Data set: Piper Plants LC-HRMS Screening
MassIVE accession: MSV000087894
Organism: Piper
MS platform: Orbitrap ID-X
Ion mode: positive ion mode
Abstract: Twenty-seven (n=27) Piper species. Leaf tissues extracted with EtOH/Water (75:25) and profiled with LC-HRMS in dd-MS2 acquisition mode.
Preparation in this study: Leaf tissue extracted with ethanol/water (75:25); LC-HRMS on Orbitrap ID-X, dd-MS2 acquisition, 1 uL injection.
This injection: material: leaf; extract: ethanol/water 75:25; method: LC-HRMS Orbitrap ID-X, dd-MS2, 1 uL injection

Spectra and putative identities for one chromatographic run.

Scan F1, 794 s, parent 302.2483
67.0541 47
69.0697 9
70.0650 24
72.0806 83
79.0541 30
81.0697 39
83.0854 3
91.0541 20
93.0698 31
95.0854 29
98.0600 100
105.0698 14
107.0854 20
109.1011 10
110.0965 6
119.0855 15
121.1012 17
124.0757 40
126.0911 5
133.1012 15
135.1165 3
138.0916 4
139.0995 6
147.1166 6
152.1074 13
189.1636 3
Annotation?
Ion formula C20H32NO+; adduct and structure open. Likely class: Pyrrolidines. Confidence 1.00.
Peak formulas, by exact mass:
- 67.0541: C5H7+
- 69.0697: C5H9+
- 70.0650: C4H8N+
- 72.0806: C4H10N+
- 79.0541: C6H7+
- 81.0697: C6H9+
- 91.0541: C7H7+
- 93.0698: C7H9+
- 95.0854: C7H11+
- 98.0600: C5H8NO+
- 105.0698: C8H9+
- 107.0854: C8H11+
- 109.1011: C8H13+
- 110.0965: C7H12N+
- 119.0855: C9H11+
- 121.1012: C9H13+
- 124.0757: C7H10NO+
- 126.0911: C7H12NO+
- 133.1012: C10H13+
- 147.1166: C11H15+
- 152.1074: C9H14NO+

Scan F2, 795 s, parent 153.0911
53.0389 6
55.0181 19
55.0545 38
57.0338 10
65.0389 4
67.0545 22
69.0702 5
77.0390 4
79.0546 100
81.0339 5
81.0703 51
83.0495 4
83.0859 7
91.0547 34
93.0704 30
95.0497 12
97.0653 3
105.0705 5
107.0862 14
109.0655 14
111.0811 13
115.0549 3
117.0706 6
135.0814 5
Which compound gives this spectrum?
Likely formula C9H12O2 ([M+H]+, ion C9H13O2+). Confidence 0.76.
Peak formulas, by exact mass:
- 53.0389: C4H5+
- 55.0181: C3H3O+ (loss of C6H10O)
- 55.0545: C4H7+ (loss of C5H6O2)
- 57.0338: C3H5O+ (loss of C6H8O)
- 67.0545: C5H7+ (loss of C4H6O2)
- 69.0702: C5H9+ (loss of C4H4O2)
- 77.0390: C6H5+ (loss of C3H8O2)
- 79.0546: C6H7+ (loss of C3H6O2)
- 81.0339: C5H5O+ (loss of C4H8O)
- 81.0703: C6H9+ (loss of C3H4O2)
- 83.0495: C5H7O+ (loss of C4H6O)
- 83.0859: C6H11+ (loss of C3H2O2)
- 91.0547: C7H7+ (loss of C2H6O2)
- 93.0704: C7H9+ (loss of C2H4O2)
- 95.0497: C6H7O+ (loss of C3H6O)
- 105.0705: C8H9+ (loss of CH4O2)
- 107.0862: C8H11+ (loss of CH2O2)
- 109.0655: C7H9O+ (loss of C2H4O)
- 111.0811: C7H11O+ (loss of C2H2O)
- 117.0706: C9H9+ (loss of 2 H2O)

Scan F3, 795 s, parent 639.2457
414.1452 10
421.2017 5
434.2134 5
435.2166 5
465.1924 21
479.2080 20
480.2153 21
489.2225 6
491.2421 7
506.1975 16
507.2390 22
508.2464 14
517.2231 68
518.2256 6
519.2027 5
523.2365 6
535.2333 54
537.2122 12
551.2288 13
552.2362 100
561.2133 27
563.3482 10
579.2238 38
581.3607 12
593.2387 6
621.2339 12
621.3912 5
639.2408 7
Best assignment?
Likely formula C35H34N4O8 ([M+H]+, ion C35H35N4O8+). Likely class: Tetrapyrroles and derivatives. Confidence 0.93.
Peak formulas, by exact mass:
- 414.1452: C24H20N3O4+
- 465.1924: C28H25N4O3+
- 479.2080: C29H27N4O3+
- 480.2153: C31H30NO4+
- 506.1975: C32H28NO5+
- 537.2122: C31H29N4O5+
- 551.2288: C32H31N4O5+ (loss of C3H4O3)
- 561.2133: C33H29N4O5+ (loss of C2H6O3)
- 579.2238: C33H31N4O6+ (loss of C2H4O2)
- 593.2387: C34H33N4O6+ (loss of CH2O2)
- 621.2339: C35H33N4O7+ (loss of H2O)
- 639.2408: C35H35N4O8+ (precursor)

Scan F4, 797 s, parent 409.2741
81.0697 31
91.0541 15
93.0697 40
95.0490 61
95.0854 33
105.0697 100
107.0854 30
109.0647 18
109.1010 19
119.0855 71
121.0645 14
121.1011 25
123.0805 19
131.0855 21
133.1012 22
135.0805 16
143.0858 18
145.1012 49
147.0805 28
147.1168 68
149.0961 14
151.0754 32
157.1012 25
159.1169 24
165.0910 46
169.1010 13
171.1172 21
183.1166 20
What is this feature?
Ion formula C27H37O3+; adduct and structure open. Confidence 0.99.
Peak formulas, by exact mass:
- 81.0697: C6H9+
- 91.0541: C7H7+
- 93.0697: C7H9+
- 95.0490: C6H7O+
- 95.0854: C7H11+
- 105.0697: C8H9+
- 107.0854: C8H11+
- 109.0647: C7H9O+
- 109.1010: C8H13+
- 119.0855: C9H11+
- 121.0645: C8H9O+
- 121.1011: C9H13+
- 123.0805: C8H11O+
- 131.0855: C10H11+
- 133.1012: C10H13+
- 135.0805: C9H11O+
- 143.0858: C11H11+
- 145.1012: C11H13+
- 147.0805: C10H11O+
- 147.1168: C11H15+
- 149.0961: C10H13O+
- 151.0754: C9H11O2+
- 157.1012: C12H13+
- 159.1169: C12H15+
- 165.0910: C10H13O2+
- 169.1010: C13H13+
- 171.1172: C13H15+
- 183.1166: C14H15+

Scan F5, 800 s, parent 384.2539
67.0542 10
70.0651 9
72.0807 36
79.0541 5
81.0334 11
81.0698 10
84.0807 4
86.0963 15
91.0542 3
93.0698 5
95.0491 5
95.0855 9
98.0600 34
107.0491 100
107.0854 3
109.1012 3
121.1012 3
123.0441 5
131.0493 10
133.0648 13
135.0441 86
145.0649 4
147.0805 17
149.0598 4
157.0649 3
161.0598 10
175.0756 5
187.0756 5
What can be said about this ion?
Likely formula C24H33NO3 ([M+H]+, ion C24H34NO3+). Confidence 0.93.
Chance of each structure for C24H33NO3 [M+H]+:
- 0.12 O=C(C=CC=CCCCCCCCCc1ccc2c(c1)OCO2)N1CCCC1 (in silico)
- 0.88 something else
Peak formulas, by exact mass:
- 67.0542: C5H7+
- 70.0651: C4H8N+
- 72.0807: C4H10N+
- 79.0541: C6H7+
- 81.0334: C5H5O+
- 81.0698: C6H9+
- 86.0963: C5H12N+
- 93.0698: C7H9+
- 95.0491: C6H7O+
- 95.0855: C7H11+
- 98.0600: C5H8NO+
- 107.0491: C7H7O+
- 123.0441: C7H7O2+
- 131.0493: C9H7O+
- 133.0648: C9H9O+
- 135.0441: C8H7O2+
- 145.0649: C10H9O+
- 147.0805: C10H11O+
- 149.0598: C9H9O2+
- 161.0598: C10H9O2+
- 175.0756: C11H11O2+
- 187.0756: C12H11O2+

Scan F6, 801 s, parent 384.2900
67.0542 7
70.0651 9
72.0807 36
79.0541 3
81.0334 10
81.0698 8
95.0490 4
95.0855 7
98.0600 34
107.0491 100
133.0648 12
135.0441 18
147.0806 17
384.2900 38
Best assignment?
Ion formula C25H38NO2+; adduct and structure open. Confidence 0.99.
Peak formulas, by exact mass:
- 67.0542: C5H7+
- 70.0651: C4H8N+
- 72.0807: C4H10N+
- 81.0334: C5H5O+
- 81.0698: C6H9+
- 95.0855: C7H11+
- 98.0600: C5H8NO+
- 107.0491: C7H7O+
- 133.0648: C9H9O+
- 135.0441: C8H7O2+
- 147.0806: C10H11O+
- 384.2900: C25H38NO2+ (precursor)

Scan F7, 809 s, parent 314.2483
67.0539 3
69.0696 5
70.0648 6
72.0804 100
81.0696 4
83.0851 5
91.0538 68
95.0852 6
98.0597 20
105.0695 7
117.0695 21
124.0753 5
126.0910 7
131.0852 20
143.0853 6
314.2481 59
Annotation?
Ion formula C21H32NO+; adduct and structure open. Confidence 1.00.
Peak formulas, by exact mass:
- 69.0696: C5H9+
- 70.0648: C4H8N+
- 72.0804: C4H10N+
- 81.0696: C6H9+
- 83.0851: C6H11+
- 91.0538: C7H7+
- 95.0852: C7H11+
- 98.0597: C5H8NO+
- 105.0695: C8H9+
- 117.0695: C9H9+
- 124.0753: C7H10NO+
- 126.0910: C7H12NO+
- 131.0852: C10H11+
- 143.0853: C11H11+
- 314.2481: C21H32NO+ (precursor)

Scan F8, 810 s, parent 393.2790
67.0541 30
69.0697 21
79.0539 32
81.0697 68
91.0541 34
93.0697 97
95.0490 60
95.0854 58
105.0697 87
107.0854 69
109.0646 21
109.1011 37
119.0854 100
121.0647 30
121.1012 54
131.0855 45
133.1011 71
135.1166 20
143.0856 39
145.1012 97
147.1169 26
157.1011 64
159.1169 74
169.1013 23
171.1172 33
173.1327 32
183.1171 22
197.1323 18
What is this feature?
Ion formula C27H37O2+; adduct and structure open. Likely class: Prenol lipids. Confidence 0.90.
Peak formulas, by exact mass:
- 67.0541: C5H7+
- 69.0697: C5H9+
- 79.0539: C6H7+
- 81.0697: C6H9+
- 91.0541: C7H7+
- 93.0697: C7H9+
- 95.0490: C6H7O+
- 95.0854: C7H11+
- 105.0697: C8H9+
- 107.0854: C8H11+
- 109.0646: C7H9O+
- 109.1011: C8H13+
- 119.0854: C9H11+
- 121.0647: C8H9O+
- 121.1012: C9H13+
- 131.0855: C10H11+
- 133.1011: C10H13+
- 135.1166: C10H15+
- 143.0856: C11H11+
- 145.1012: C11H13+
- 147.1169: C11H15+
- 157.1011: C12H13+
- 159.1169: C12H15+
- 169.1013: C13H13+
- 171.1172: C13H15+
- 173.1327: C13H17+
- 183.1171: C14H15+
- 197.1323: C15H17+

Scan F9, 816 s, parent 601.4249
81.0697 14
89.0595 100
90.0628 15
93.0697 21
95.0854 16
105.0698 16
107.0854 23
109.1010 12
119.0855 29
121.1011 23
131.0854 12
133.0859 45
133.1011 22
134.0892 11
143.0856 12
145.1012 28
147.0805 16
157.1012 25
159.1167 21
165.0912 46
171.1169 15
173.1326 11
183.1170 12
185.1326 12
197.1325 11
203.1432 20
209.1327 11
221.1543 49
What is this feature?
Ion formula C40H57O4+; adduct and structure open. Confidence 1.00.
Peak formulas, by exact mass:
- 81.0697: C6H9+
- 93.0697: C7H9+
- 95.0854: C7H11+
- 105.0698: C8H9+
- 107.0854: C8H11+
- 109.1010: C8H13+
- 119.0855: C9H11+
- 121.1011: C9H13+
- 131.0854: C10H11+
- 133.1011: C10H13+
- 143.0856: C11H11+
- 145.1012: C11H13+
- 147.0805: C10H11O+
- 157.1012: C12H13+
- 159.1167: C12H15+
- 165.0912: C10H13O2+
- 171.1169: C13H15+
- 173.1326: C13H17+
- 183.1170: C14H15+
- 185.1326: C14H17+
- 197.1325: C15H17+
- 203.1432: C14H19O+
- 209.1327: C16H17+
- 221.1543: C14H21O2+

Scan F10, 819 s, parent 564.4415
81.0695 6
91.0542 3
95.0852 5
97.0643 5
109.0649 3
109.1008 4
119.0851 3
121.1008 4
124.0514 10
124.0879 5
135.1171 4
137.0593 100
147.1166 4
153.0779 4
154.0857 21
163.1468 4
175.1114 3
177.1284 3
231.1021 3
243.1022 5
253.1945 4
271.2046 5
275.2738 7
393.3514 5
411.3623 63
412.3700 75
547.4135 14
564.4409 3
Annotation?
Ion formula probably C37H58NO3+. Confidence 0.58.
Peak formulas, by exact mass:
- 81.0695: C6H9+
- 95.0852: C7H11+
- 97.0643: C6H9O+
- 121.1008: C9H13+
- 124.0514: C7H8O2+•
- 137.0593: C8H9O2+
- 147.1166: C11H15+
- 154.0857: C8H12NO2+
- 243.1022: C15H15O3+
- 271.2046: C19H27O+
- 275.2738: C20H35+
- 393.3514: C29H45+
- 411.3623: C29H47O+
- 412.3700: C29H48O+•
- 547.4135: C37H55O3+ (loss of NH3)
- 564.4409: C37H58NO3+ (precursor)

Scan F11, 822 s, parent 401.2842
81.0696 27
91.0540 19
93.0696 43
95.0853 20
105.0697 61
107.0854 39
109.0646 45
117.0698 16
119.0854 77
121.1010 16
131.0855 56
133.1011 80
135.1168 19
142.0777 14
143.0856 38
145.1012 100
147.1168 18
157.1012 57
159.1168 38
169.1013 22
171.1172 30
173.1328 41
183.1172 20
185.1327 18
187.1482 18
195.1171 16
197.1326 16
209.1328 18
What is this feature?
Formula only (level 4): ion C29H37O+; adduct uncertain.
Peak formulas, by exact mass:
- 81.0696: C6H9+
- 91.0540: C7H7+
- 93.0696: C7H9+
- 95.0853: C7H11+
- 105.0697: C8H9+
- 107.0854: C8H11+
- 109.0646: C7H9O+
- 117.0698: C9H9+
- 119.0854: C9H11+
- 121.1010: C9H13+
- 131.0855: C10H11+
- 133.1011: C10H13+
- 135.1168: C10H15+
- 142.0777: C11H10+•
- 143.0856: C11H11+
- 145.1012: C11H13+
- 147.1168: C11H15+
- 157.1012: C12H13+
- 159.1168: C12H15+
- 169.1013: C13H13+
- 171.1172: C13H15+
- 173.1328: C13H17+
- 183.1172: C14H15+
- 185.1327: C14H17+
- 187.1482: C14H19+
- 195.1171: C15H15+
- 197.1326: C15H17+
- 209.1328: C16H17+

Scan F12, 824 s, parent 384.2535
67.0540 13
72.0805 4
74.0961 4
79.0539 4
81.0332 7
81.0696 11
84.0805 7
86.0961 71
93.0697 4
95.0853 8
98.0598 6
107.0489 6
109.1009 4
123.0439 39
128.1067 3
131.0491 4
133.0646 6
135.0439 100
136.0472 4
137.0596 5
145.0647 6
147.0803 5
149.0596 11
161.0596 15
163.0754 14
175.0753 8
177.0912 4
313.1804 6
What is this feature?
Tentative: guineensine (C24H33NO3, [M+H]+), CC(C)CNC(=O)C=CC=CCCCCCCC=Cc1ccc2c(c1)OCO2, or a close isomer. Chain isomers are possible.
Peak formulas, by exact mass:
- 67.0540: C5H7+
- 74.0961: C4H12N+
- 81.0696: C6H9+
- 86.0961: C5H12N+
- 95.0853: C7H11+
- 107.0489: C7H7O+
- 109.1009: C8H13+
- 123.0439: C7H7O2+
- 128.1067: C7H14NO+
- 131.0491: C9H7O+
- 135.0439: C8H7O2+
- 149.0596: C9H9O2+
- 161.0596: C10H9O2+
- 163.0754: C10H11O2+
- 175.0753: C11H11O2+

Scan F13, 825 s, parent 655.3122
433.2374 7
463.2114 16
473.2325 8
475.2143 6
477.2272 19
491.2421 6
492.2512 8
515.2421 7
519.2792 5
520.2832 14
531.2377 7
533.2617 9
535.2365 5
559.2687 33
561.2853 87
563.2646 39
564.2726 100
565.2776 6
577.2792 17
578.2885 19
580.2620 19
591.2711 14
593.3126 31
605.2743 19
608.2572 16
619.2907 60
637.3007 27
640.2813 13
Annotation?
C35H42F3N4O5+ fits the precursor and fragments; [M+H]+ of C35H41F3N4O5. Structure not assigned.
Peak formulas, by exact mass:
- 491.2421: C29H30F3N4+
- 535.2365: C29H32FN4O5+
- 559.2687: C33H34F3N4O+ (loss of C2H8O4)
- 561.2853: C32H38FN4O4+ (loss of C3H4F2O)
- 563.2646: C31H36FN4O5+ (loss of C4H6F2)
- 564.2726: C34H37F3NO3+ (loss of CH5N3O2)
- 580.2620: C32H36F2N3O5+ (loss of C3H6FN)
- 591.2711: C34H36F3N3O3+•
- 593.3126: C33H42FN4O5+ (loss of C2F2)
- 605.2743: C34H36F3N4O3+ (loss of CH6O2)
- 619.2907: C35H38F3N4O3+ (loss of 2 H2O)
- 637.3007: C35H40F3N4O4+ (loss of H2O)

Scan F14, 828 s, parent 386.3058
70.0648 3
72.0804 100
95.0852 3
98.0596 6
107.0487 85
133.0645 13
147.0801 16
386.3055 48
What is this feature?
Ion formula C25H40NO2+; adduct and structure open. Likely class: Phenols. Confidence 0.99.
Peak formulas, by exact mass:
- 72.0804: C4H10N+
- 98.0596: C5H8NO+
- 107.0487: C7H7O+
- 133.0645: C9H9O+
- 147.0801: C10H11O+
- 386.3055: C25H40NO2+ (precursor)

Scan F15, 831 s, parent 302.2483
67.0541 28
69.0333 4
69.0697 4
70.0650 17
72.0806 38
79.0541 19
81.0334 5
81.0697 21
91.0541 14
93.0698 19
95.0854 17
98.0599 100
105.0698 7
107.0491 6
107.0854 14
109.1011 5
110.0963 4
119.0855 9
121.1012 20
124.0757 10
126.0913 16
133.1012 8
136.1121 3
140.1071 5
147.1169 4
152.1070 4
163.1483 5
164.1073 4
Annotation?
Ion formula C20H32NO+; adduct and structure open. Likely class: Pyrrolidines. Confidence 1.00.
Peak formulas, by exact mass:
- 67.0541: C5H7+
- 69.0333: C4H5O+
- 69.0697: C5H9+
- 70.0650: C4H8N+
- 72.0806: C4H10N+
- 79.0541: C6H7+
- 81.0334: C5H5O+
- 81.0697: C6H9+
- 91.0541: C7H7+
- 93.0698: C7H9+
- 95.0854: C7H11+
- 98.0599: C5H8NO+
- 105.0698: C8H9+
- 107.0491: C7H7O+
- 107.0854: C8H11+
- 109.1011: C8H13+
- 110.0963: C7H12N+
- 119.0855: C9H11+
- 121.1012: C9H13+
- 124.0757: C7H10NO+
- 126.0913: C7H12NO+
- 133.1012: C10H13+
- 140.1071: C8H14NO+
- 152.1070: C9H14NO+
- 163.1483: C12H19+

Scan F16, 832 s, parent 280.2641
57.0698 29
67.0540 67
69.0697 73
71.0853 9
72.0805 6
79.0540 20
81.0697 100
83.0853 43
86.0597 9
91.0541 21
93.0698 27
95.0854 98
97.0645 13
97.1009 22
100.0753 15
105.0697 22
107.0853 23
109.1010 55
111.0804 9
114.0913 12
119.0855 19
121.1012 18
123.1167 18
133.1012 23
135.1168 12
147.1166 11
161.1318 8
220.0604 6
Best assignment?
Ion formula C18H34NO+; adduct and structure open. Confidence 1.00.
Peak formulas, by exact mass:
- 57.0698: C4H9+
- 67.0540: C5H7+
- 69.0697: C5H9+
- 71.0853: C5H11+
- 72.0805: C4H10N+
- 79.0540: C6H7+
- 81.0697: C6H9+
- 83.0853: C6H11+
- 86.0597: C4H8NO+
- 91.0541: C7H7+
- 93.0698: C7H9+
- 95.0854: C7H11+
- 97.0645: C6H9O+
- 97.1009: C7H13+
- 100.0753: C5H10NO+
- 105.0697: C8H9+
- 107.0853: C8H11+
- 109.1010: C8H13+
- 111.0804: C7H11O+
- 114.0913: C6H12NO+
- 119.0855: C9H11+
- 121.1012: C9H13+
- 123.1167: C9H15+
- 133.1012: C10H13+
- 135.1168: C10H15+
- 147.1166: C11H15+

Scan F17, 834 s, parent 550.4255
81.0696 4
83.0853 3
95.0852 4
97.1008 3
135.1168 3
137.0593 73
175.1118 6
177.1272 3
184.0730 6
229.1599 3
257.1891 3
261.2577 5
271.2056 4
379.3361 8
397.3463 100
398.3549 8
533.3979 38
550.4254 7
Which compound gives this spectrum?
Ion formula probably C36H56NO3+. Confidence 0.81.
Peak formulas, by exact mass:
- 81.0696: C6H9+
- 95.0852: C7H11+
- 137.0593: C8H9O2+
- 175.1118: C12H15O+
- 261.2577: C19H33+
- 271.2056: C19H27O+
- 379.3361: C28H43+
- 397.3463: C28H45O+
- 533.3979: C36H53O3+ (loss of NH3)
- 550.4254: C36H56NO3+ (precursor)

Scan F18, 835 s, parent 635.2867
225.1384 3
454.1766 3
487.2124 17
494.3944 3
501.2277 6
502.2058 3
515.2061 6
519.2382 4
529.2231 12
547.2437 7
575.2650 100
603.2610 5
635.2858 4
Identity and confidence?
Likely formula C37H38N4O6 ([M+H]+, ion C37H39N4O6+). Likely class: Tetrapyrroles and derivatives. Confidence 0.96.
Peak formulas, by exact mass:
- 515.2061: C32H27N4O3+
- 529.2231: C33H29N4O3+
- 575.2650: C35H35N4O4+ (loss of C2H4O2)
- 603.2610: C36H35N4O5+ (loss of CH4O)
- 635.2858: C37H39N4O6+ (precursor)

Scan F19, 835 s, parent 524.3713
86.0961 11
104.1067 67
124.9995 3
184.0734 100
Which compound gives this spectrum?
Level 3: LPC 18:0 | C26H54NO7P | [M+H]+. Branching and the place of the chain on the backbone are not determined.
Peak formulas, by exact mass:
- 86.0961: C5H12N+
- 104.1067: C5H14NO+
- 184.0734: C5H15NO4P+

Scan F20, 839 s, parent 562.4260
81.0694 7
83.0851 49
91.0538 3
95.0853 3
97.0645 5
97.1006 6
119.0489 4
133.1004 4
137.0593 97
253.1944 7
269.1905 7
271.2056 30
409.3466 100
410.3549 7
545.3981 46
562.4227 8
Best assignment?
Ion formula C37H56NO3+; adduct and structure open. Confidence 0.91.
Peak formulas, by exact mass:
- 81.0694: C6H9+
- 83.0851: C6H11+
- 97.0645: C6H9O+
- 97.1006: C7H13+
- 133.1004: C10H13+
- 137.0593: C8H9O2+
- 253.1944: C19H25+
- 269.1905: C19H25O+
- 271.2056: C19H27O+
- 409.3466: C29H45O+
- 545.3981: C37H53O3+ (loss of NH3)
- 562.4227: C37H56NO3+ (precursor)

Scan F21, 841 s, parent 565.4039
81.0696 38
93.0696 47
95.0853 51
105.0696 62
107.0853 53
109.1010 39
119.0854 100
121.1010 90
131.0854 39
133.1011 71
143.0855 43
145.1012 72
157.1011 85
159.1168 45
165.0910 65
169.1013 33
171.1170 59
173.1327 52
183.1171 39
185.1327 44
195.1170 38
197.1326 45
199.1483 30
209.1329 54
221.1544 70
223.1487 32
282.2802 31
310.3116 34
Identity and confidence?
Ion formula C40H53O2+; adduct and structure open. Likely class: Prenol lipids. Confidence 0.99.
Chance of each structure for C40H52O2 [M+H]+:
- 0.07 Alloxanthin, CC(C#CC1=C(C)CC(O)CC1(C)C)=CC=CC(C)=CC=CC=C(C)C=CC=C(C)C#CC1=C(C)CC(O)CC1(C)C
- 0.03 CC(C#CC1=C(C)C=CCC1(C)C)=CC=CC(C)=CC=CC=C(C)C=CC=C(C)C=CC12OC(CC1(C)C)CC2(C)O (in silico)
- 0.90 something else
Peak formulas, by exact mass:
- 81.0696: C6H9+
- 93.0696: C7H9+
- 95.0853: C7H11+
- 105.0696: C8H9+
- 107.0853: C8H11+
- 109.1010: C8H13+
- 119.0854: C9H11+
- 121.1010: C9H13+
- 131.0854: C10H11+
- 133.1011: C10H13+
- 143.0855: C11H11+
- 145.1012: C11H13+
- 157.1011: C12H13+
- 159.1168: C12H15+
- 165.0910: C10H13O2+
- 169.1013: C13H13+
- 171.1170: C13H15+
- 173.1327: C13H17+
- 183.1171: C14H15+
- 185.1327: C14H17+
- 195.1170: C15H15+
- 197.1326: C15H17+
- 199.1483: C15H19+
- 209.1329: C16H17+
- 223.1487: C17H19+

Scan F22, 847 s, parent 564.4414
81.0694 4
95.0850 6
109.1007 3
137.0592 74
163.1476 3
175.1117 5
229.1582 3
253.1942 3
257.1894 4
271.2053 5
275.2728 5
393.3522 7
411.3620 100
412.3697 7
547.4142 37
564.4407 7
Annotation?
Ion formula probably C37H58NO3+. Confidence 0.79.
Peak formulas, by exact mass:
- 81.0694: C6H9+
- 95.0850: C7H11+
- 137.0592: C8H9O2+
- 175.1117: C12H15O+
- 271.2053: C19H27O+
- 275.2728: C20H35+
- 393.3522: C29H45+
- 411.3620: C29H47O+
- 547.4142: C37H55O3+ (loss of NH3)
- 564.4407: C37H58NO3+ (precursor)
